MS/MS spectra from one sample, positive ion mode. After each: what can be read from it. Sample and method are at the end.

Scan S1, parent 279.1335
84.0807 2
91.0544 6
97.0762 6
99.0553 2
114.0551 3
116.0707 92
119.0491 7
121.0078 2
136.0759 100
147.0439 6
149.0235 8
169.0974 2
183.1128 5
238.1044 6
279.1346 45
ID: [M+H]+, C14H18N2O4, NC(Cc1ccc(O)cc1)C(=O)N1CCCC1C(=O)O, tyrosyl-proline [level 2]. Compound class: Organic acids and derivatives / Carboxylic acids and derivatives. tR 249 s.

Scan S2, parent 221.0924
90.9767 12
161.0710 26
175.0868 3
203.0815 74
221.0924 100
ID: C11H13N2O3+; most likely C11H12N2O3 as [M+H]+. No structure assigned. Confidence 0.93. tR 257 s.
Structure candidates for C11H12N2O3 [M+H]+, most likely first: 3-(6-methoxy-1H-benzimidazol-2-yl)propanoic acid, COc1ccc2nc(CCC(=O)O)[nH]c2c1: 0.10; not listed: 0.90

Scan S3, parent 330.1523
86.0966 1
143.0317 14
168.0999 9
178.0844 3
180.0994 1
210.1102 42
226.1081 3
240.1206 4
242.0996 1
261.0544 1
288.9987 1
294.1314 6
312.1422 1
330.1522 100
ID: C13H25NNaO7+; most likely C13H25NO7 as [M+Na]+. No structure assigned. Confidence 0.97. tR 245 s.

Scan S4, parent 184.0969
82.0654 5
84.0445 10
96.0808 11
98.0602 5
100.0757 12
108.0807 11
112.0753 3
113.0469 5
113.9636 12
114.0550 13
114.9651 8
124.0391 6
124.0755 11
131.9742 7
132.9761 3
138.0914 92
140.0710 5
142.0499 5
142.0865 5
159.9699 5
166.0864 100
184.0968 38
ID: Composition C9H14NO3+; not identified further. Confidence 1.00. tR 264 s.

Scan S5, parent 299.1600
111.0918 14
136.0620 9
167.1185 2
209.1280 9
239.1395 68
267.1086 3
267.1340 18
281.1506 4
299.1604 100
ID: Ion formula probably C14H23N2O5+. Confidence 0.58. tR 254 s.

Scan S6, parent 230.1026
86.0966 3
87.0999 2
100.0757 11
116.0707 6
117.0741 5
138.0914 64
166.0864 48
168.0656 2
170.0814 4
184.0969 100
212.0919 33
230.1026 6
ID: C10H16NO5+; most likely C10H15NO5 as [M+H]+. No structure assigned. Class: Carboxylic acids and derivatives. Confidence 0.88. tR 263 s.
Structure candidates for C10H15NO5 [M+H]+, most likely first: 2-(2-oxopiperidin-1-yl)pentanedioic acid, O=C(O)CCC(C(=O)O)N1CCCCC1=O: 0.44; CC(C)C(C(=O)O)N1C(=O)CCC1C(=O)O (in silico): 0.08; not listed: 0.48

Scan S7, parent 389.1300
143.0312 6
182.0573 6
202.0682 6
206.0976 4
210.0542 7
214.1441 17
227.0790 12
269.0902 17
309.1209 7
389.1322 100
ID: C17H22N2NaO7+; most likely C17H22N2O7 as [M+Na]+. No structure assigned. Confidence 0.94. tR 241 s.
Structure candidates for C17H22N2O7 [M+Na]+, most likely first: O=CC(NC(Cc1c[nH]c2ccccc12)C(=O)O)C(O)C(O)C(O)CO (in silico): 0.20; O=C(O)C(Cc1c[nH]c2ccccc12)NCC(=O)C(O)C(O)C(O)CO: 0.07; not listed: 0.73

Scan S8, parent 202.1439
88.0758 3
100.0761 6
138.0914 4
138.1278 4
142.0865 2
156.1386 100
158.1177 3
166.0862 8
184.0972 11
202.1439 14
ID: C10H20NO3+; most likely C10H19NO3 as [M+H]+. No structure assigned. Class: Carboxylic acids and derivatives. Confidence 0.95. tR 228 s.
Structure candidates for C10H19NO3 [M+H]+, most likely first: CC(=O)C(C)NC(CC(C)C)C(=O)O (in silico): 0.08; CCC(C)C(NC(C)C(C)=O)C(=O)O (in silico): 0.07; not listed: 0.85

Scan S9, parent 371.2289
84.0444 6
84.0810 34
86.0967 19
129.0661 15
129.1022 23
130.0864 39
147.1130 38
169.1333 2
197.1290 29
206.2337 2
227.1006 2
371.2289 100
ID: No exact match. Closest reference: PyroGlu-Pro-Lys, NCCCCC(NC(=O)C1CCCN1C(=O)C1CCC(=O)N1)C(=O)O ([M+H]+ 355.1976), shifted by +16.0313 (+CH4). 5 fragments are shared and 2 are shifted. Ion C17H31N4O5+, neutral C17H30N4O5. The link is tentative. tR 227 s.

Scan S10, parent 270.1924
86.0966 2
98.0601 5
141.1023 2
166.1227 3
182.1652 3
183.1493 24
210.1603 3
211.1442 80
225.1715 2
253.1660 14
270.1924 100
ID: Composition C12H24N5O2+; not identified further. Class: Carboxylic acids and derivatives. Confidence 1.00. tR 249 s.

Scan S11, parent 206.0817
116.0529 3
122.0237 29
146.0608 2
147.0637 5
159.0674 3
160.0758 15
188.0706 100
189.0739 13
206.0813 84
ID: C11H12NO3+; most likely C11H11NO3 as [M+H]+. No structure assigned. Confidence 0.91. tR 221 s.
Structure candidates for C11H11NO3 [M+H]+, most likely first: C#CCCC(=O)Nc1c(O)cccc1O (in silico): 0.14; 3-[(4-hydroxyanilino)methylidene]oxolan-2-one, O=C1OCCC1=CNc1ccc(O)cc1: 0.05; not listed: 0.81

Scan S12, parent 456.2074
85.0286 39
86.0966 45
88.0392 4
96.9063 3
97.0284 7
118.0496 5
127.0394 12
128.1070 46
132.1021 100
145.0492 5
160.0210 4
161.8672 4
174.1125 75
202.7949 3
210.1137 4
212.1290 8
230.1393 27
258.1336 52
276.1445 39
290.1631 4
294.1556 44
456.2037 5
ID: C18H34NO12+; most likely C18H33NO12 as [M+H]+. No structure assigned. Confidence 0.97. tR 258 s.
Structure candidates for C18H33NO12 [M+H]+, most likely first: CC(C)CC(NC1OC(CO)C(OC2OC(CO)C(O)C(O)C2O)C(O)C1O)C(=O)O: 0.17; not listed: 0.83

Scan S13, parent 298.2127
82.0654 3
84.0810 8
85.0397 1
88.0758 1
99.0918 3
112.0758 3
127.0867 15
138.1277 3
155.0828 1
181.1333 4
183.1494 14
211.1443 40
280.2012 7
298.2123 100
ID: Ion formula probably C15H28N3O3+. Confidence 0.81. tR 239 s.

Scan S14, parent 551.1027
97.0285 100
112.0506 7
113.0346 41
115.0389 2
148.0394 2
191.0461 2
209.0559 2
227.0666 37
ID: Composition C18H24N4O14P+; not identified further. Class: Pyrimidine nucleotides. Confidence 0.92. tR 218 s.

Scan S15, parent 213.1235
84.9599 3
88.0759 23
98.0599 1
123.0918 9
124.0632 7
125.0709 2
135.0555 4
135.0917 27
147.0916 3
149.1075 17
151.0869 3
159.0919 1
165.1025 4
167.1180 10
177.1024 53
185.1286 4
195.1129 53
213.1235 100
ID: C10H17N2O3+; most likely C10H16N2O3 as [M+H]+. No structure assigned. Class: Diazines. Confidence 0.97. tR 237 s.
Structure candidates for C10H16N2O3 [M+H]+, most likely first: Cc1cnc(C)c(CC(O)C(O)CO)n1 (in silico): 0.08; 4-(5,6-dimethylpyrazin-2-yl)butane-1,2,3-triol, Cc1ncc(CC(O)C(O)CO)nc1C: 0.07; Cc1cnc(CC(O)C(O)CO)c(C)n1 (in silico): 0.04; not listed: 0.81

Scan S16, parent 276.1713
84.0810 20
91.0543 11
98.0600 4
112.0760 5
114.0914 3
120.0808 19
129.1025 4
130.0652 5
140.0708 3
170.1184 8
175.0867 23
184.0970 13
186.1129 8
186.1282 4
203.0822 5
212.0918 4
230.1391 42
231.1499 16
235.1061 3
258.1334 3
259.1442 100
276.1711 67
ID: Composition C15H22N3O2+; not identified further. Class: Carboxylic acids and derivatives. Confidence 1.00. tR 224 s.
Structure candidates for C15H21N3O2 [M+H]+, most likely first: 3-(4-aminobutyl)-6-benzylpiperazine-2,5-dione, NCCCCC1NC(=O)C(Cc2ccccc2)NC1=O: 0.41; not listed: 0.59

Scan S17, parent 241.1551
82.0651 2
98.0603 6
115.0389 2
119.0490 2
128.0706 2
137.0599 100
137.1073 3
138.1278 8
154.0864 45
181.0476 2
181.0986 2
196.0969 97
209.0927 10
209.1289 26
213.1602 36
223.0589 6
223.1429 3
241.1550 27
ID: C12H21N2O3+; most likely C12H17NO3 as [M+NH4]+. No structure assigned. Class: Phenols. Confidence 0.84. tR 257 s.
Structure candidates for C12H17NO3 [M+NH4]+, most likely first: N-[2-(3,4-dihydroxyphenyl)ethyl]butanamide, CCCC(=O)NCCc1ccc(O)c(O)c1 (in silico): 0.21; not listed: 0.79

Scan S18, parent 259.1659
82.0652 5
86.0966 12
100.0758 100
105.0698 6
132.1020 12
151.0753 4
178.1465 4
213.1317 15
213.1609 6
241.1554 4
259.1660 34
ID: C12H23N2O4+; most likely C12H22N2O4 as [M+H]+. No structure assigned. Class: Carboxylic acids and derivatives. Confidence 0.98. tR 264 s.

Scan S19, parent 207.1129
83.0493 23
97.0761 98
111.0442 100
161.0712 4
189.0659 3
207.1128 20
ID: C11H15N2O2+; most likely C11H14N2O2 as [M+H]+. No structure assigned. Confidence 0.97. tR 256 s.
Structure candidates for C11H14N2O2 [M+H]+, most likely first: [5-[(3,5-dimethylpyrazol-1-yl)methyl]furan-2-yl]methanol, Cc1cc(C)n(Cc2ccc(CO)o2)n1: 0.41; [5-[(4,5-dimethylimidazol-1-yl)methyl]furan-2-yl]methanol, Cc1ncn(Cc2ccc(CO)o2)c1C: 0.04; not listed: 0.55

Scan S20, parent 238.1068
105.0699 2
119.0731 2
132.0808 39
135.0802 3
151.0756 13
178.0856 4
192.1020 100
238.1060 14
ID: C12H16NO4+; most likely C12H15NO4 as [M+H]+. No structure assigned. Class: Carboxylic acids and derivatives. Confidence 0.98. tR 222 s.
Structure candidates for C12H15NO4 [M+H]+, most likely first: 2-(2-carboxyethylamino)-3-phenylpropanoic acid, O=C(O)CCNC(Cc1ccccc1)C(=O)O (in silico): 0.22; not listed: 0.78

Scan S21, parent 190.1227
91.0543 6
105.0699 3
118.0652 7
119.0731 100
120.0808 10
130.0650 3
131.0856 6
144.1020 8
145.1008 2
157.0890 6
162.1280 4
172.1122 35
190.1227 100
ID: Composition C12H16NO+; not identified further. May be an in-source fragment. Confidence 0.99. tR 240 s.

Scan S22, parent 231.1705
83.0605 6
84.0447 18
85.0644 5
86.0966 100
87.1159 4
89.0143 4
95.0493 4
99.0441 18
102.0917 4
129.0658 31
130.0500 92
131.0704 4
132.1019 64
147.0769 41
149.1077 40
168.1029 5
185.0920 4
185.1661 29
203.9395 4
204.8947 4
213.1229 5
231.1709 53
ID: C11H23N2O3+; most likely C11H22N2O3 as [M+H]+. No structure assigned. Class: Carboxylic acids and derivatives. Confidence 0.97. tR 218 s.
Structure candidates for C11H22N2O3 [M+H]+, most likely first: ValylIsoleucine, CCC(C)C(NC(=O)C(N)C(C)C)C(=O)O: 0.12; 2-(5-aminopentanoylamino)-4-methylpentanoic acid, CC(C)CC(NC(=O)CCCCN)C(=O)O: 0.09; Valylleucine, CC(C)CC(NC(=O)C(N)C(C)C)C(=O)O: 0.05; Leucylvaline, CC(C)CC(N)C(=O)NC(C(=O)O)C(C)C: 0.03; not listed: 0.71

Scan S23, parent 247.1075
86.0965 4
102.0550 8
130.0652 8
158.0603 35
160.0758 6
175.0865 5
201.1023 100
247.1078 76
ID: C13H15N2O3+; most likely C13H14N2O3 as [M+H]+. No structure assigned. Class: Carboxylic acids and derivatives. Confidence 0.86. tR 246 s.

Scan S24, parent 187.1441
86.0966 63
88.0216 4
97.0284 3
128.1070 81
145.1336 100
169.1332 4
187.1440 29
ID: [M+H]+ of C9H18N2O2: N-(5-acetamidopentyl)acetamide, CC(=O)NCCCCCNC(C)=O. Class: Carboxylic acids and derivatives. Confidence 1.00. tR 248 s.
Structure candidates for C9H18N2O2 [M+H]+, most likely first: N-(5-acetamidopentyl)acetamide, CC(=O)NCCCCCNC(C)=O: 1.00; not listed: 0.00

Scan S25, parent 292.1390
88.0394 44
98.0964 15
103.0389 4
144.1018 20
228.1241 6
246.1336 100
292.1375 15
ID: C12H22NO7+; most likely C12H21NO7 as [M+H]+. No structure assigned. Class: Carboxylic acids and derivatives. Confidence 0.95. tR 225 s.

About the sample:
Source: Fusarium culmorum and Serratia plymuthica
Acquired on: Q-Exactive
Preparation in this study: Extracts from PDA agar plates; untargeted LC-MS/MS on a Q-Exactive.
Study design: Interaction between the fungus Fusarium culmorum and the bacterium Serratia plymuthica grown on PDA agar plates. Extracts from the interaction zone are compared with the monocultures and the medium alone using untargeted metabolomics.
Treatment: co-culture interaction zone
Medium: PDA agar
Data set: Fusarium - Serratia Interaction
Keywords: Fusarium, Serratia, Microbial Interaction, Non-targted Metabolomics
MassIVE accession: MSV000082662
